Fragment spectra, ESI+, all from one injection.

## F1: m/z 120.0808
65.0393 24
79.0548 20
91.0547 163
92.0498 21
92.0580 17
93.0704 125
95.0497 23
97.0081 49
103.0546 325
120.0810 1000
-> Composition C8H10N+; not identified further. Confidence 1.00. Observed at 2.3 min.
Assigned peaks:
65.0393: C5H5+ (C3H5N lost)
79.0548: C6H7+ (C2H3N lost)
91.0547: C7H7+ (CH3N lost)
92.0498: C6H6N+ (C2H4 lost)
93.0704: C7H9+ (HCN lost)
103.0546: C8H7+ (NH3 lost)
120.0810: precursor

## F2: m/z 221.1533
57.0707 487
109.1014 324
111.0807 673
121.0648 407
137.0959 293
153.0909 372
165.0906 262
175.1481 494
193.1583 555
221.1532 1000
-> Composition C14H21O2+; not identified further. Confidence 1.00. Observed at 2.3 min.
Assigned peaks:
57.0707: C4H9+
109.1014: C8H13+
111.0807: C7H11O+
121.0648: C8H9O+
137.0959: C9H13O+ (C5H8O lost)
153.0909: C9H13O2+ (C5H8 lost)
165.0906: C10H13O2+ (C4H8 lost)
175.1481: C13H19+ (CH2O2 lost)
193.1583: C13H21O+ (CO lost)
221.1532: precursor

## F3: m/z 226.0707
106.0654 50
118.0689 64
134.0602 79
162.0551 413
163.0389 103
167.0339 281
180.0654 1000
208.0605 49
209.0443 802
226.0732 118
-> Composition C10H12NO5+; not identified further. Class: Carboxylic acids and derivatives. Confidence 1.00. Observed at 2.5 min.
Assigned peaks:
106.0654: C7H8N+
134.0602: C8H8NO+ (C2H4O4 lost)
162.0551: C9H8NO2+ (CH2O2 + H2O lost)
163.0389: C9H7O3+ (CH5NO2 lost)
167.0339: C8H7O4+ (C2H5NO lost)
180.0654: C9H10NO3+ (CH2O2 lost)
208.0605: C10H10NO4+ (H2O lost)
209.0443: C10H9O5+ (NH3 lost)
226.0732: precursor

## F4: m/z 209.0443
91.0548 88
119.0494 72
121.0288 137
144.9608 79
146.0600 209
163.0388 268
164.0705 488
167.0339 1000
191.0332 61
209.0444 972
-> Composition C10H9O5+; not identified further. Confidence 0.91. Observed at 2.6 min.
Assigned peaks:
91.0548: C7H7+
119.0494: C8H7O+ (C2H2O4 lost)
121.0288: C7H5O2+ (C3H4O3 lost)
163.0388: C9H7O3+ (CH2O2 lost)
167.0339: C8H7O4+ (C2H2O lost)
209.0444: precursor

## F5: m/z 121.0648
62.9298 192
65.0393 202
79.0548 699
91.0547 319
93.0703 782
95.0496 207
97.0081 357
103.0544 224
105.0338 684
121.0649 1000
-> Composition C8H9O+; not identified further. Confidence 0.99. Observed at 2.6 min.
Assigned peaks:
65.0393: C5H5+ (C3H4O lost)
79.0548: C6H7+ (C2H2O lost)
91.0547: C7H7+ (CH2O lost)
93.0703: C7H9+ (CO lost)
95.0496: C6H7O+ (C2H2 lost)
103.0544: C8H7+ (H2O lost)
105.0338: C7H5O+ (CH4 lost)
121.0649: precursor

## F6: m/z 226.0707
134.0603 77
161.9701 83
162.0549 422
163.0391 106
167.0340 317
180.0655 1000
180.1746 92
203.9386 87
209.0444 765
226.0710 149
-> Composition C10H12NO5+; not identified further. Class: Carboxylic acids and derivatives. Confidence 1.00. Observed at 3.2 min.
Assigned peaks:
134.0603: C8H8NO+ (C2H4O4 lost)
162.0549: C9H8NO2+ (CH2O2 + H2O lost)
163.0391: C9H7O3+ (CH5NO2 lost)
167.0340: C8H7O4+ (C2H5NO lost)
180.0655: C9H10NO3+ (CH2O2 lost)
209.0444: C10H9O5+ (NH3 lost)
226.0710: precursor

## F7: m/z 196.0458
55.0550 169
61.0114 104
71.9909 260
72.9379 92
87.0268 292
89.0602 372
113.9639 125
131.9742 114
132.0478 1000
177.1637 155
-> Likely formula C6H13NO2S2 ([M+H]+, ion C6H14NO2S2+). Confidence 0.98. Observed at 3.6 min.
Assigned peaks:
55.0550: C4H7+
61.0114: C2H5S+
71.9909: C2H2NS+
87.0268: C4H7S+
89.0602: C4H9O2+
132.0478: C5H10NOS+ (CH4OS lost)

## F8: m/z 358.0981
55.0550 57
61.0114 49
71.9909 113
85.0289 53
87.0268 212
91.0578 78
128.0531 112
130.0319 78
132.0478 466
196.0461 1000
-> Likely formula C12H23NO7S2 ([M+H]+, ion C12H24NO7S2+). Class: Organooxygen compounds. Confidence 1.00. Observed at 3.7 min.
Structure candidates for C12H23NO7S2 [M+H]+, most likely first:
CS(=O)CCCCC(=NO)SC1OC(CO)C(O)C(O)C1O (11%)
none of these (89%)
Assigned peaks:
55.0550: C4H7+
61.0114: C2H5S+
71.9909: C2H2NS+
85.0289: C4H5O2+
87.0268: C4H7S+
91.0578: C4H11S+
128.0531: C6H10NS+
130.0319: C5H8NOS+
132.0478: C5H10NOS+
196.0461: C6H14NO2S2+

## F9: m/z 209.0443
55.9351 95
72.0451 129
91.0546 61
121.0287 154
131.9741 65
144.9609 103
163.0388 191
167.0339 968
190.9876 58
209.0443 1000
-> Composition C10H9O5+; not identified further. Confidence 0.98. Observed at 3.7 min.
Assigned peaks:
91.0546: C7H7+
121.0287: C7H5O2+ (C3H4O3 lost)
163.0388: C9H7O3+ (CH2O2 lost)
167.0339: C8H7O4+ (C2H2O lost)
209.0443: precursor

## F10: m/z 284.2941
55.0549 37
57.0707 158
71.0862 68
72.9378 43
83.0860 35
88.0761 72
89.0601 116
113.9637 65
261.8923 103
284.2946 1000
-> Composition C18H38NO+; not identified further. Confidence 0.92. Observed at 3.8 min.
Assigned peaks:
55.0549: C4H7+
57.0707: C4H9+
71.0862: C5H11+
83.0860: C6H11+
88.0761: C4H10NO+
284.2946: precursor

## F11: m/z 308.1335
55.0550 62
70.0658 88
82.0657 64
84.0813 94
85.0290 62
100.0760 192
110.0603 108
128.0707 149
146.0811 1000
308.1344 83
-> Composition C12H22NO8+; not identified further. Confidence 1.00. Observed at 4.0 min.
Assigned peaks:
55.0550: C4H7+
70.0658: C4H8N+
82.0657: C5H8N+
84.0813: C5H10N+
85.0290: C4H5O2+
100.0760: C5H10NO+
110.0603: C6H8NO+
128.0707: C6H10NO2+
146.0811: C6H12NO3+
308.1344: precursor

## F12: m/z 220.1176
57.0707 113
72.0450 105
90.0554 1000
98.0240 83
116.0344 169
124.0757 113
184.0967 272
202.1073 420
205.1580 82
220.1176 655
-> Neutral formula C9H17NO5 ([M+H]+); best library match pantothenic acid, SMILES C(CNC(=O)C(O)C(C)(C)CO)C(=O)O. Class: Organooxygen compounds. Observed at 4.1 min.
Assigned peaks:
57.0707: C4H9+
72.0450: C3H6NO+
90.0554: C3H8NO2+
98.0240: C4H4NO2+
116.0344: C4H6NO3+ (*C(=O)NCCC(=O)O)
124.0757: C7H10NO+ (C2H8O4 lost)
184.0967: C9H14NO3+ (2 H2O lost)
202.1073: C9H16NO4+ (H2O lost)
220.1176: precursor

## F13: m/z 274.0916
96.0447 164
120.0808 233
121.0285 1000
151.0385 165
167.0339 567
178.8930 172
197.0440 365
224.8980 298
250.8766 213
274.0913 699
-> Composition C11H16NO7+; not identified further. Confidence 1.00. Observed at 4.1 min.
Structure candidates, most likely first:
5-N-Acetyl-2-deoxy-2,3-didehydro-neuraminic acid, CC(=O)NC1C(O)C=C(C(=O)O)OC1C(O)C(O)CO as [M+H-H2O]+ (27%)
N-acetylneuraminate, CC(=O)NC1C(O)CC(O)(C(=O)O)OC1C(O)C(O)CO as [M+H-2H2O]+ (26%)
CC(=O)NC1C2CC(O)(OC1C(O)C(O)CO)C(=O)O2 as [M+H-H2O]+ (7%)
none of these (40%)
Assigned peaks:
96.0447: C5H6NO+
120.0808: C8H10N+
121.0285: C7H5O2+
151.0385: C8H7O3+
167.0339: C8H7O4+
197.0440: C9H9O5+ (C2H7NO2 lost)
274.0913: precursor

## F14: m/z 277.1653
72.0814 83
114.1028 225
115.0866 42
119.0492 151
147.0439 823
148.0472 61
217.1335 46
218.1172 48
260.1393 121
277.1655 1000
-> Putatively Coumaroyl agmatine (C14H20N4O2, [M+H]+): NC(N)=NCCCCNC(=O)C=Cc1ccc(O)cc1. (Phenylpropanoids and polyketides / Cinnamic acids and derivatives). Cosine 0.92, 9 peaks. Observed at 4.2 min.
Assigned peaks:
72.0814: C4H10N+
114.1028: C5H12N3+ (*CCCCN=C(N)N)
115.0866: C5H11N2O+
119.0492: C8H7O+ (*C=Cc1ccc(O)cc1)
147.0439: C9H7O2+ coumaroyl acylium
217.1335: C13H17N2O+ (CH4N2O lost)
218.1172: C13H16NO2+ (*CCCCNC(=O)C=Cc1ccc(O)cc1)
260.1393: C14H18N3O2+ (NH3 lost)
277.1655: precursor

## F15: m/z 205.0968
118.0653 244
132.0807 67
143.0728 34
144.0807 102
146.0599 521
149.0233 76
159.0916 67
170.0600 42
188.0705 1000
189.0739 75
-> Level 2: Tryptophan | C11H12N2O2 | [M+H]+ | NC(Cc1c[nH]c2ccccc12)C(=O)O The isomer O=C(O)CNCc1c[nH]c2ccccc12 fits about as well. Belongs to Organoheterocyclic compounds > Indoles and derivatives. Observed at 4.2 min.
Assigned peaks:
118.0653: C8H8N+ (C3H5NO2 lost)
132.0807: C9H10N+ (C2H3NO2 lost)
144.0807: C10H10N+ (CH3NO2 lost)
146.0599: C9H8NO+ (C2H5NO lost)
159.0916: C10H11N2+ (CH2O2 lost)
170.0600: C11H8NO+ (H2O + NH3 lost)
188.0705: C11H10NO2+ (NH3 lost)

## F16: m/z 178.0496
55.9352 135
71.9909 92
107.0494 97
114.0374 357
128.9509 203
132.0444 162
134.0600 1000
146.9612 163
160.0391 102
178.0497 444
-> Likely formula C9H7NO3 ([M+H]+, ion C9H8NO3+). Class: Indoles and derivatives. Confidence 1.00. Observed at 4.2 min.
Assigned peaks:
107.0494: C7H7O+ (C2HNO2 lost)
132.0444: C8H6NO+ (CH2O2 lost)
134.0600: C8H8NO+ (CO2 lost)
160.0391: C9H6NO2+ (H2O lost)
178.0497: precursor

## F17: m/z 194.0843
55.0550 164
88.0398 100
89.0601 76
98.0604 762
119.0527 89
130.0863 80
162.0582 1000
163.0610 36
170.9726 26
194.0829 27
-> Likely formula C7H15NO3S ([M+H]+, ion C7H16NO3S+). Confidence 0.96. Observed at 4.3 min.
Structure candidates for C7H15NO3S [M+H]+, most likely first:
COC(=O)NCCCC[S+](C)[O-] (in silico) (15%)
none of these (85%)
Assigned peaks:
55.0550: C4H7+
88.0398: C3H6NO2+
89.0601: C4H9O2+
98.0604: C5H8NO+ (C2H8O2S lost)
119.0527: C5H11OS+ (C2H5NO2 lost)
130.0863: C6H12NO2+ (CH4OS lost)
162.0582: C6H12NO2S+ (CH4O lost)
194.0829: precursor

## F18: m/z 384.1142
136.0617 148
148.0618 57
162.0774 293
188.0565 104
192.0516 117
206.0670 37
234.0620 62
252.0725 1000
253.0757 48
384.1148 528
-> [M+H]+ of S-N6-succinyladenosine (C14H17N5O8); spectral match. O=C(O)CC(Nc1ncnc2c1ncn2C1OC(CO)C(O)C1O)C(=O)O. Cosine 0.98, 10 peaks. Observed at 4.4 min.
Assigned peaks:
136.0617: C5H6N5+ protonated adenine
148.0618: C6H6N5+
384.1148: precursor

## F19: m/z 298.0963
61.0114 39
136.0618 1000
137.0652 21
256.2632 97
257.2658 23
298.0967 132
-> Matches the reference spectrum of 5'-methylthioadenosine. Formula C11H15N5O3S, ion [M+H]+, structure CSCC1OC(n2cnc3c(N)ncnc32)C(O)C1O. Class: 5-deoxyribonucleosides. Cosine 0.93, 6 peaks. Observed at 4.4 min.
Assigned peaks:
61.0114: C2H5S+
136.0618: C5H6N5+ protonated adenine
298.0967: precursor

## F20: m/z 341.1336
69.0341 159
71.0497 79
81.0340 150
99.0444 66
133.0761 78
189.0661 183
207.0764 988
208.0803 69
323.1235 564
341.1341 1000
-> Likely formula C15H20N2O7 ([M+H]+, ion C15H21N2O7+). Confidence 0.96. Observed at 4.4 min.
Assigned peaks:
69.0341: C4H5O+
71.0497: C4H7O+
81.0340: C5H5O+
99.0444: C5H7O2+
133.0761: C8H9N2+
189.0661: C10H9N2O2+
207.0764: C10H11N2O3+
323.1235: C15H19N2O6+ (H2O lost)
341.1341: precursor

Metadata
Run type: pooled QC
Title: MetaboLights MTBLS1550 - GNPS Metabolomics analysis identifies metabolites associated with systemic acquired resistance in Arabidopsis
Keywords: GNPS Metabolomics MetaboLights
